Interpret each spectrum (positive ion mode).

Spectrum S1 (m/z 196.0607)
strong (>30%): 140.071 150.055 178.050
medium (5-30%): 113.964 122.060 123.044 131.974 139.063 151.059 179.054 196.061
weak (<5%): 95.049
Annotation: Ion C9H10NO4+, likely [M+H]+ of C9H9NO4; structure open. (p = 0.98). RT 3.2 min.
Fragment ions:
- 95.049 C6H7O+ (C3H3NO3 lost)
- 122.060 C7H8NO+ (C2H2O3 lost)
- 123.044 C7H7O2+ (C2H3NO2 lost)
- 140.071 C7H10NO2+ (C2O2 lost)
- 150.055 C8H8NO2+ (CH2O2 lost)
- 178.050 C9H8NO3+ (H2O lost)
- 196.061 C9H10NO4+ precursor
Ranked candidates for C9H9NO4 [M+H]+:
- 2-Hydroxy-7-methoxy-2H-1,4-benzoxazin-3(4H)-one, COc1ccc2c(c1)OC(O)C(=O)N2 (0.42)
- not listed (0.58)

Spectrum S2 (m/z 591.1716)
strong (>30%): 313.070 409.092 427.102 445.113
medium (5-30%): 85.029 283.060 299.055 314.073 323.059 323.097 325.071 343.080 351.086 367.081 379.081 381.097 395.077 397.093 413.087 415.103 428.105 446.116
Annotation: Ion C28H31O14+, likely [M+H]+ of C28H30O14; structure open. Class: Flavonoids. (p = 0.75). RT 3.3 min.
Fragment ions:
- 85.029 C4H5O2+
- 283.060 C16H11O5+
- 299.055 C16H11O6+
- 313.070 C17H13O6+
- 323.097 C12H19O10+
- 325.071 C18H13O6+
- 343.080 C18H15O7+
- 351.086 C20H15O6+
- 367.081 C20H15O7+
- 379.081 C21H15O7+
- 381.097 C21H17O7+
- 395.077 C21H15O8+ (C7H16O6 lost)
- 397.093 C21H17O8+ (C7H14O6 lost)
- 409.092 C22H17O8+ (C6H14O6 lost)
- 413.087 C21H17O9+ (C7H14O5 lost)
- 415.103 C21H19O9+ (C7H12O5 lost)
- 427.102 C22H19O9+ (C6H12O5 lost)
- 445.113 C22H21O10+ (C6H10O4 lost)

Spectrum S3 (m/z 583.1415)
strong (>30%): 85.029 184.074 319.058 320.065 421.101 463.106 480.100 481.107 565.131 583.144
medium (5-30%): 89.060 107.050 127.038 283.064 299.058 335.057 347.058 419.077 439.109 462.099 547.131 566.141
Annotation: Precursor ion composition C22H23F3N8O6P+; no structure assigned. RT 3.3 min.
Fragment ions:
- 85.029 C4H5O2+
- 107.050 C4H8FO2+
- 127.038 C6H7O3+
- 565.131 C22H21F3N8O5P+ (H2O lost)
- 566.141 C22H22F3N8O5P+•
- 583.144 C22H23F3N8O6P+ precursor

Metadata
Species: Zea mays with Bacillus subtilis
Instrument: Q-Exactive
Preparation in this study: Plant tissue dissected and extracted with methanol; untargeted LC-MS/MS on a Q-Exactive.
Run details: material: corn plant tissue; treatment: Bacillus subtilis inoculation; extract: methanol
Title: Corn-Bacillus Interaction V
